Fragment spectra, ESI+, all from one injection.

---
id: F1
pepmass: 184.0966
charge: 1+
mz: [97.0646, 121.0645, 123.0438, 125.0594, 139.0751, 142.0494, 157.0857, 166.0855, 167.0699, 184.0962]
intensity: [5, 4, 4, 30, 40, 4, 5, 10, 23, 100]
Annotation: C9H14NO3+; most likely C9H13NO3 as [M+H]+. No structure assigned. Retention time: 5.1 min.
Peak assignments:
184.0962: precursor
167.0699: C9H11O3+
166.0855: C9H12NO2+
157.0857: C8H13O3+
142.0494: C6H8NO3+
139.0751: C8H11O2+
125.0594: C7H9O2+
123.0438: C7H7O2+
121.0645: C8H9O+
97.0646: C6H9O+
Ranked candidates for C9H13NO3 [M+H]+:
3-Aipta, CC(=O)C1=C(O)C(C(C)C)NC1=O: 15%
not listed: 85%

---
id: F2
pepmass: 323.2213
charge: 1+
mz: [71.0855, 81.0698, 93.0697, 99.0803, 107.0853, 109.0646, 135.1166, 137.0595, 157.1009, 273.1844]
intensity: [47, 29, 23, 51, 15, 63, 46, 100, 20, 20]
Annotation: Composition C19H31O4+; not identified further. Retention time: 5.2 min.
Peak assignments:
273.1844: C18H25O2+
157.1009: C12H13+
137.0595: C8H9O2+
135.1166: C10H15+
109.0646: C7H9O+
107.0853: C8H11+
99.0803: C6H11O+
93.0697: C7H9+
81.0698: C6H9+
71.0855: C5H11+

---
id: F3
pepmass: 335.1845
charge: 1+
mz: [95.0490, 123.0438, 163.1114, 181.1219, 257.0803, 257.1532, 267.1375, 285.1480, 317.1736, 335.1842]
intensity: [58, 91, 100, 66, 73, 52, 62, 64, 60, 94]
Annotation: C19H27O5+; most likely C19H26O5 as [M+H]+. No structure assigned. Retention time: 4.8 min.
Peak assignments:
335.1842: precursor
317.1736: C19H25O4+
285.1480: C18H21O3+
267.1375: C18H19O2+
257.1532: C17H21O2+
181.1219: C11H17O2+
163.1114: C11H15O+
123.0438: C7H7O2+
95.0490: C6H7O+
Ranked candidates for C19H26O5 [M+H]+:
Methyl nortricycloalternarate, COC(=O)CCC(C)C1=CCC2(C)OC3=C(CC12)C(=O)CCC3O: 6%
COC1CCC(=O)C2=C1OC1(C)CC=C(C(C)CCC(=O)O)C1C2 (in silico): 4%
not listed: 90%

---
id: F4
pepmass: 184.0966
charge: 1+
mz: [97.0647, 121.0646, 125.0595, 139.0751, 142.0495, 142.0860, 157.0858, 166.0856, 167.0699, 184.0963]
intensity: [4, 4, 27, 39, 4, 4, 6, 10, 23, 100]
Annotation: C9H14NO3+; most likely C9H13NO3 as [M+H]+. No structure assigned. Retention time: 5.2 min.
Peak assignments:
184.0963: precursor
167.0699: C9H11O3+
166.0856: C9H12NO2+
157.0858: C8H13O3+
142.0860: C7H12NO2+
142.0495: C6H8NO3+
139.0751: C8H11O2+
125.0595: C7H9O2+
121.0646: C8H9O+
97.0647: C6H9O+
Ranked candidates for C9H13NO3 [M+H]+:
3-Aipta, CC(=O)C1=C(O)C(C(C)C)NC1=O: 15%
not listed: 85%

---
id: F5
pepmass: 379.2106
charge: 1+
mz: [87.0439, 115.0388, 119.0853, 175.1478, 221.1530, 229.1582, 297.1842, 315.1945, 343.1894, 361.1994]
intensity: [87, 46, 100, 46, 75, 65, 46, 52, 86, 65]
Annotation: Composition C21H31O6+; not identified further. Retention time: 5.0 min.
Peak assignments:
361.1994: C21H29O5+
343.1894: C21H27O4+
315.1945: C20H27O3+
297.1842: C20H25O2+
229.1582: C16H21O+
221.1530: C14H21O2+
175.1478: C13H19+
119.0853: C9H11+
115.0388: C5H7O3+
87.0439: C4H7O2+

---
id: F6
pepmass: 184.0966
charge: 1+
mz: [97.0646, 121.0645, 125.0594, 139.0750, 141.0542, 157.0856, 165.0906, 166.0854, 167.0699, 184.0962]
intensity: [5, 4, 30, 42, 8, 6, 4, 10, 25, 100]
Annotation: C9H14NO3+; most likely C9H13NO3 as [M+H]+. No structure assigned. Retention time: 4.9 min.
Peak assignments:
184.0962: precursor
167.0699: C9H11O3+
166.0854: C9H12NO2+
157.0856: C8H13O3+
141.0542: C7H9O3+
139.0750: C8H11O2+
125.0594: C7H9O2+
121.0645: C8H9O+
97.0646: C6H9O+
Ranked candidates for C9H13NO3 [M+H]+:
3-Aipta, CC(=O)C1=C(O)C(C(C)C)NC1=O: 15%
not listed: 85%

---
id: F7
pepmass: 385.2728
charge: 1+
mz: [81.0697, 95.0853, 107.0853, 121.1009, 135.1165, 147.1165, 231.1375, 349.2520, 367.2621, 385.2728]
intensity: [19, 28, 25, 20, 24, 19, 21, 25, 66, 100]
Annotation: Composition C25H37O3+; not identified further. Retention time: 4.9 min.
Peak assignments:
385.2728: precursor
367.2621: C25H35O2+
349.2520: C25H33O+
231.1375: C15H19O2+
135.1165: C10H15+
107.0853: C8H11+
95.0853: C7H11+
81.0697: C6H9+

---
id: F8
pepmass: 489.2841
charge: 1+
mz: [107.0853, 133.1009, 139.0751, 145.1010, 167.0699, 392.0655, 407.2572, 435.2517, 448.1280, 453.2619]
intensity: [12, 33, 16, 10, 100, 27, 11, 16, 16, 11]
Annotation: Composition C28H41O7+; not identified further. Retention time: 5.0 min.
Peak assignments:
453.2619: C28H37O5+
435.2517: C28H35O4+
407.2572: C27H35O3+
167.0699: C9H11O3+
145.1010: C11H13+
139.0751: C8H11O2+
107.0853: C8H11+

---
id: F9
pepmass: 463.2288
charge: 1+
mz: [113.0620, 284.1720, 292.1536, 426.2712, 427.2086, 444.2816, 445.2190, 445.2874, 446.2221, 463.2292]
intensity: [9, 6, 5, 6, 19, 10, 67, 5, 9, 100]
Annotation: C23H36NaO8+; most likely C23H36O8 as [M+Na]+. No structure assigned. Retention time: 5.2 min.
Peak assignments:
463.2292: precursor
445.2190: C23H34NaO7+

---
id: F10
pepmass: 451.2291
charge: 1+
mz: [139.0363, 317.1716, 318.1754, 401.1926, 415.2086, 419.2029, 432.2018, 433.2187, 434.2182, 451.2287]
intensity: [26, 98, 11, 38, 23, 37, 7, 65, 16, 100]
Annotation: C22H36NaO8+; most likely C22H36O8 as [M+Na]+. No structure assigned. Retention time: 5.0 min.
Peak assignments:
451.2287: precursor
433.2187: C22H34NaO7+
419.2029: C21H32NaO7+
317.1716: C17H26NaO4+
139.0363: C5H8NaO3+

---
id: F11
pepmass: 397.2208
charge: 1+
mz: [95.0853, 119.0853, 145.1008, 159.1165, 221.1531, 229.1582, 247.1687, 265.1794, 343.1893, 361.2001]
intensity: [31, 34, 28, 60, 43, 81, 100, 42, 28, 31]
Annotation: Best ion formula, uncertain: C21H33O7+. Retention time: 4.9 min.
Peak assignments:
361.2001: C21H29O5+
343.1893: C21H27O4+
265.1794: C16H25O3+
247.1687: C16H23O2+
229.1582: C16H21O+
221.1531: C14H21O2+
159.1165: C12H15+
145.1008: C11H13+
119.0853: C9H11+
95.0853: C7H11+

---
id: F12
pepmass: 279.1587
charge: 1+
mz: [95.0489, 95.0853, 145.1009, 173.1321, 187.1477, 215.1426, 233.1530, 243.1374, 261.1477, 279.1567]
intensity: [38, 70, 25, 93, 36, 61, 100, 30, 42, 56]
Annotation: Composition C16H23O4+; not identified further. Retention time: 5.0 min.
Peak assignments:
279.1567: precursor
261.1477: C16H21O3+
243.1374: C16H19O2+
233.1530: C15H21O2+
215.1426: C15H19O+
187.1477: C14H19+
173.1321: C13H17+
145.1009: C11H13+
95.0853: C7H11+
95.0489: C6H7O+

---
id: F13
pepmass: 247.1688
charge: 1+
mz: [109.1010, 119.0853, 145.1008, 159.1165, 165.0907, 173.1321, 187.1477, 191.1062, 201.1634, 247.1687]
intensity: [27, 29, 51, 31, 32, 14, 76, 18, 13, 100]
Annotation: Composition C16H23O2+; not identified further. Retention time: 4.9 min.
Peak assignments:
247.1687: precursor
201.1634: C15H21+
191.1062: C12H15O2+
187.1477: C14H19+
173.1321: C13H17+
165.0907: C10H13O2+
159.1165: C12H15+
145.1008: C11H13+
119.0853: C9H11+
109.1010: C8H13+

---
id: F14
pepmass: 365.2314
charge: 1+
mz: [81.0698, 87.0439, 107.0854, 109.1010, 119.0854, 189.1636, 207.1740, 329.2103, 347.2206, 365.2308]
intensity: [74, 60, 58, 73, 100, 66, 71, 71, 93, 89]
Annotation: Composition C21H33O5+; not identified further. Likely class: Prenol lipids. Retention time: 5.3 min.
Peak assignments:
365.2308: precursor
347.2206: C21H31O4+
329.2103: C21H29O3+
207.1740: C14H23O+
189.1636: C14H21+
119.0854: C9H11+
109.1010: C8H13+
107.0854: C8H11+
87.0439: C4H7O2+
81.0698: C6H9+

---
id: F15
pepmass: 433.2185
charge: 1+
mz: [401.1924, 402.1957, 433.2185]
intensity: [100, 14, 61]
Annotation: Composition C22H34NaO7+; not identified further. Retention time: 5.2 min.
Peak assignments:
433.2185: precursor
401.1924: C21H30NaO6+

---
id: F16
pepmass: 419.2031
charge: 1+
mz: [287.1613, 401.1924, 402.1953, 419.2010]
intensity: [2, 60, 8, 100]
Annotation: C21H32NaO7+; most likely C21H32O7 as [M+Na]+. No structure assigned. Retention time: 5.0 min.
Peak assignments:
419.2010: precursor
401.1924: C21H30NaO6+
287.1613: C16H24NaO3+

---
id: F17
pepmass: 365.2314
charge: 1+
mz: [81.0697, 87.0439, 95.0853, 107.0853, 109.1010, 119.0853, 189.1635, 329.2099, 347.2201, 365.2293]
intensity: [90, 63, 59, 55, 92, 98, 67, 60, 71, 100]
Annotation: C21H33O5+; most likely C21H32O5 as [M+H]+. No structure assigned. Likely class: Prenol lipids. Retention time: 5.0 min.
Peak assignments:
365.2293: precursor
347.2201: C21H31O4+
329.2099: C21H29O3+
189.1635: C14H21+
119.0853: C9H11+
109.1010: C8H13+
107.0853: C8H11+
95.0853: C7H11+
87.0439: C4H7O2+
81.0697: C6H9+

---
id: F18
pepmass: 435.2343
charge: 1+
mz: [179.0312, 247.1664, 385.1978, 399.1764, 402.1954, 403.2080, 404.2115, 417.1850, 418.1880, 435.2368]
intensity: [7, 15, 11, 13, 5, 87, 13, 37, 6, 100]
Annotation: C22H36NaO7+; most likely C22H36O7 as [M+Na]+. No structure assigned. Retention time: 4.9 min.
Peak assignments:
435.2368: precursor
403.2080: C21H32NaO6+
247.1664: C14H24NaO2+
179.0312: C7H8NaO4+

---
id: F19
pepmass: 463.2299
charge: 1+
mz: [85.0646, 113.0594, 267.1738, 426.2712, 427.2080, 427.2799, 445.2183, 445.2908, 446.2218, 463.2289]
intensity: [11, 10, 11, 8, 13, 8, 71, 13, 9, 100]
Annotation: C23H36NaO8+; most likely C23H36O8 as [M+Na]+. No structure assigned. Retention time: 4.9 min.
Peak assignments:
463.2289: precursor
445.2183: C23H34NaO7+
113.0594: C6H9O2+
85.0646: C5H9O+

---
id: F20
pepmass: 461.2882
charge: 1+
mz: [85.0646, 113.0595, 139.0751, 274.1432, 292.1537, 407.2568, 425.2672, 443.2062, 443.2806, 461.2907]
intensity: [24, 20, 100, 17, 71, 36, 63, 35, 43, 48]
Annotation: Composition C27H41O6+; not identified further. Retention time: 5.0 min.
Peak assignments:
461.2907: precursor
425.2672: C27H37O4+
407.2568: C27H35O3+
139.0751: C8H11O2+
113.0595: C6H9O2+
85.0646: C5H9O+

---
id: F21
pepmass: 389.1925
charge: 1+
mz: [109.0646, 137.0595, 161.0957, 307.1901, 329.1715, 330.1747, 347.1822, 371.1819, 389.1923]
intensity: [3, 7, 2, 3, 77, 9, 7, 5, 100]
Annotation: C20H30NaO6+; most likely C20H30O6 as [M+Na]+. No structure assigned. Retention time: 4.9 min.
Peak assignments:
389.1923: precursor
371.1819: C20H28NaO5+
347.1822: C18H28NaO5+
329.1715: C18H26NaO4+
137.0595: C8H9O2+
Ranked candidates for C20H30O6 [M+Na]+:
CC=CC(CC1C(=O)C=CC1(O)CCCCCCCC(=O)O)OC(C)=O: 19%
CCC1=C(COC(C)=O)C(=O)C(C)(C=C(C)C(OC(C)=O)C(C)CC)O1: 10%
not listed: 71%

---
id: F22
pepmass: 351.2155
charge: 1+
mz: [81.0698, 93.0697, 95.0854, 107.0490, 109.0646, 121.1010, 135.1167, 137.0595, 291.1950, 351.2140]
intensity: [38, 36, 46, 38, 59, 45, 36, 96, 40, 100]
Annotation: Composition C20H31O5+; not identified further. Retention time: 5.1 min.
Peak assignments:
351.2140: precursor
291.1950: C18H27O3+
137.0595: C8H9O2+
135.1167: C10H15+
109.0646: C7H9O+
107.0490: C7H7O+
95.0854: C7H11+
93.0697: C7H9+
81.0698: C6H9+

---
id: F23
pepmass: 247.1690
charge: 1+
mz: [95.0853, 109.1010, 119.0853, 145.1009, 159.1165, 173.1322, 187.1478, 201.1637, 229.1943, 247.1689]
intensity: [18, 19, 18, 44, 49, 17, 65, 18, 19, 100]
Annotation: Composition C16H23O2+; not identified further. Retention time: 5.1 min.
Peak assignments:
247.1689: precursor
201.1637: C15H21+
187.1478: C14H19+
173.1322: C13H17+
159.1165: C12H15+
145.1009: C11H13+
119.0853: C9H11+
109.1010: C8H13+
95.0853: C7H11+

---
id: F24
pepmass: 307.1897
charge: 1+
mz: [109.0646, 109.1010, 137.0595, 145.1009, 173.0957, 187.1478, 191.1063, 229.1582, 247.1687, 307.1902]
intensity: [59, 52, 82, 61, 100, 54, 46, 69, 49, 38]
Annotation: Composition C18H27O4+; not identified further. Retention time: 5.0 min.
Peak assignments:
307.1902: precursor
247.1687: C16H23O2+
229.1582: C16H21O+
191.1063: C12H15O2+
187.1478: C14H19+
173.0957: C12H13O+
145.1009: C11H13+
137.0595: C8H9O2+
109.1010: C8H13+
109.0646: C7H9O+

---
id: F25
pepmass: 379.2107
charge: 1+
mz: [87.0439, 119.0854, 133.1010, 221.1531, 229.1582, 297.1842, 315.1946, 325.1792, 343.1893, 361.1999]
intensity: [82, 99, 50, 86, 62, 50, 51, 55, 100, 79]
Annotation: Composition C21H31O6+; not identified further. Retention time: 5.2 min.
Peak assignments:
361.1999: C21H29O5+
343.1893: C21H27O4+
325.1792: C21H25O3+
315.1946: C20H27O3+
297.1842: C20H25O2+
229.1582: C16H21O+
221.1531: C14H21O2+
119.0854: C9H11+
87.0439: C4H7O2+

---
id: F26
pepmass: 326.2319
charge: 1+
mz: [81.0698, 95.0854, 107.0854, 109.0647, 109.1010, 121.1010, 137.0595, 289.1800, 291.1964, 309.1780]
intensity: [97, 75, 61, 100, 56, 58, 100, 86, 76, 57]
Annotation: Composition C18H32NO4+; not identified further. Retention time: 5.1 min.
Peak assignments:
137.0595: C8H9O2+
109.1010: C8H13+
109.0647: C7H9O+
107.0854: C8H11+
95.0854: C7H11+
81.0698: C6H9+

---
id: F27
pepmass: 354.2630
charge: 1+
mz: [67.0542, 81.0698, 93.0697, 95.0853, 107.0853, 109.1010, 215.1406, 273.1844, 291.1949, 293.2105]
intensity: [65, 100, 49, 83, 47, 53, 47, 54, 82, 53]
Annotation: Composition C20H36NO4+; not identified further. Retention time: 5.2 min.
Peak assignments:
293.2105: C18H29O3+
291.1949: C18H27O3+
273.1844: C18H25O2+
109.1010: C8H13+
107.0853: C8H11+
95.0853: C7H11+
93.0697: C7H9+
81.0698: C6H9+
67.0542: C5H7+

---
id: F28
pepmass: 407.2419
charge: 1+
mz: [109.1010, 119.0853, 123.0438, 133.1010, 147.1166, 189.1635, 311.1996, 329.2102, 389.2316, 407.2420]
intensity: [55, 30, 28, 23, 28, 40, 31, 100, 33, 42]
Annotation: C23H35O6+; most likely C23H34O6 as [M+H]+. No structure assigned. Retention time: 5.1 min.
Peak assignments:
407.2420: precursor
389.2316: C23H33O5+
329.2102: C21H29O3+
311.1996: C21H27O2+
189.1635: C14H21+
123.0438: C7H7O2+
119.0853: C9H11+
109.1010: C8H13+

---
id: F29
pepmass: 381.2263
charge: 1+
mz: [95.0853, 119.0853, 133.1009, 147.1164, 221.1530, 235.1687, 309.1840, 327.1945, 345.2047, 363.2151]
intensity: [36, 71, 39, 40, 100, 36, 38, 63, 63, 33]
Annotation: Composition C21H33O6+; not identified further. Retention time: 4.9 min.
Peak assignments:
363.2151: C21H31O5+
345.2047: C21H29O4+
327.1945: C21H27O3+
309.1840: C21H25O2+
235.1687: C15H23O2+
221.1530: C14H21O2+
119.0853: C9H11+
95.0853: C7H11+

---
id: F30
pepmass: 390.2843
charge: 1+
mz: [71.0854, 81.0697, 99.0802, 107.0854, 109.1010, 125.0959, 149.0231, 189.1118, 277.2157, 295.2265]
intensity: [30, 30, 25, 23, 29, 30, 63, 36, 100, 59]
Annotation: C20H40NO6+; most likely C20H36O6 as [M+NH4]+. No structure assigned. Retention time: 5.2 min.
Peak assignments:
295.2265: C18H31O3+
277.2157: C18H29O2+
189.1118: C9H17O4+
149.0231: C8H5O3+
125.0959: C8H13O+
109.1010: C8H13+
107.0854: C8H11+
99.0802: C6H11O+
81.0697: C6H9+
71.0854: C5H11+

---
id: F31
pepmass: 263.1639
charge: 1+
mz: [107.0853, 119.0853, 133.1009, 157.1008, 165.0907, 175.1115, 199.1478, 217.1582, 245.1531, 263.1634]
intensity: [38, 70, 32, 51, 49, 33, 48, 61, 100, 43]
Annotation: Composition C16H23O3+; not identified further. Retention time: 5.2 min.
Peak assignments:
263.1634: precursor
245.1531: C16H21O2+
217.1582: C15H21O+
199.1478: C15H19+
175.1115: C12H15O+
165.0907: C10H13O2+
157.1008: C12H13+
119.0853: C9H11+
107.0853: C8H11+

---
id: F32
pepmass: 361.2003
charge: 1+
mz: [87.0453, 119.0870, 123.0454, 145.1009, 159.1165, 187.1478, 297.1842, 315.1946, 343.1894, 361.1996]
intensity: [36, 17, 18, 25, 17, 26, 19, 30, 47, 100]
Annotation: Composition C21H29O5+; not identified further. Retention time: 5.1 min.
Peak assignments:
361.1996: precursor
343.1894: C21H27O4+
315.1946: C20H27O3+
297.1842: C20H25O2+
187.1478: C14H19+
159.1165: C12H15+
145.1009: C11H13+

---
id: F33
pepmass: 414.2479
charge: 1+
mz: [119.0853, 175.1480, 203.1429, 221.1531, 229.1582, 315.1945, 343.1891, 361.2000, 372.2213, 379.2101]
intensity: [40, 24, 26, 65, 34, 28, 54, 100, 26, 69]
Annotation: Composition C21H36NO7+; not identified further. Retention time: 4.8 min.
Peak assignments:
379.2101: C21H31O6+
361.2000: C21H29O5+
343.1891: C21H27O4+
315.1945: C20H27O3+
221.1531: C14H21O2+
203.1429: C14H19O+
175.1480: C13H19+
119.0853: C9H11+

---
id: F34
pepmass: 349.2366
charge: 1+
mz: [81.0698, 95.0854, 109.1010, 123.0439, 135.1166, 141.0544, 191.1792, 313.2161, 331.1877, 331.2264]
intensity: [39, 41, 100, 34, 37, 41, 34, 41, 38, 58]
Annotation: Composition C21H33O4+; not identified further. Retention time: 5.2 min.
Peak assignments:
331.2264: C21H31O3+
313.2161: C21H29O2+
191.1792: C14H23+
141.0544: C7H9O3+
135.1166: C10H15+
123.0439: C7H7O2+
109.1010: C8H13+
95.0854: C7H11+
81.0698: C6H9+

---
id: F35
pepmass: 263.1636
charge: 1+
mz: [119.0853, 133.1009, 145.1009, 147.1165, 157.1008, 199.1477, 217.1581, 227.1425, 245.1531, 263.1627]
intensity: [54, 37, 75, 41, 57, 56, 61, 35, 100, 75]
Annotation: Composition C16H23O3+; not identified further. Retention time: 4.9 min.
Peak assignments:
263.1627: precursor
245.1531: C16H21O2+
227.1425: C16H19O+
217.1581: C15H21O+
199.1477: C15H19+
157.1008: C12H13+
145.1009: C11H13+
119.0853: C9H11+

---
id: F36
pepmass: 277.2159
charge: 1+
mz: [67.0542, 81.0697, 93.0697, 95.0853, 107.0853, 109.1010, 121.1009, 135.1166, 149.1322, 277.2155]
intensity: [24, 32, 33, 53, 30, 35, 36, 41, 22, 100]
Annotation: Composition C18H29O2+; not identified further. Likely class: Fatty Acyls. Retention time: 4.9 min.
Peak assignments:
277.2155: precursor
149.1322: C11H17+
135.1166: C10H15+
109.1010: C8H13+
107.0853: C8H11+
95.0853: C7H11+
93.0697: C7H9+
81.0697: C6H9+
67.0542: C5H7+

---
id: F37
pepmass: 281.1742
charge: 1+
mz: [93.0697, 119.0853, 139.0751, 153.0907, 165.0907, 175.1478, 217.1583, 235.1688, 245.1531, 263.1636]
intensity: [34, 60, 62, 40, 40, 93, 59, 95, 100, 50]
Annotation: Composition C16H25O4+; not identified further. Retention time: 5.1 min.
Peak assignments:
263.1636: C16H23O3+
245.1531: C16H21O2+
235.1688: C15H23O2+
217.1583: C15H21O+
175.1478: C13H19+
165.0907: C10H13O2+
153.0907: C9H13O2+
139.0751: C8H11O2+
119.0853: C9H11+
93.0697: C7H9+

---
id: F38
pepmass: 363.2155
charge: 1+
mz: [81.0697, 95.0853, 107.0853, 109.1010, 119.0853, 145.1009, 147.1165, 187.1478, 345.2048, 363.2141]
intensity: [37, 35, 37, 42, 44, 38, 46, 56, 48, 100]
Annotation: Composition C21H31O5+; not identified further. Retention time: 5.1 min.
Peak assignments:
363.2141: precursor
345.2048: C21H29O4+
187.1478: C14H19+
145.1009: C11H13+
119.0853: C9H11+
109.1010: C8H13+
107.0853: C8H11+
95.0853: C7H11+
81.0697: C6H9+

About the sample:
Source: Alternaria
Mass spectrometer: Q Exactive
Run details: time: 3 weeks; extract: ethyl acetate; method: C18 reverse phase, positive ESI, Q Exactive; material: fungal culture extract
Study: Chemical and Genetic Fungal Diversity
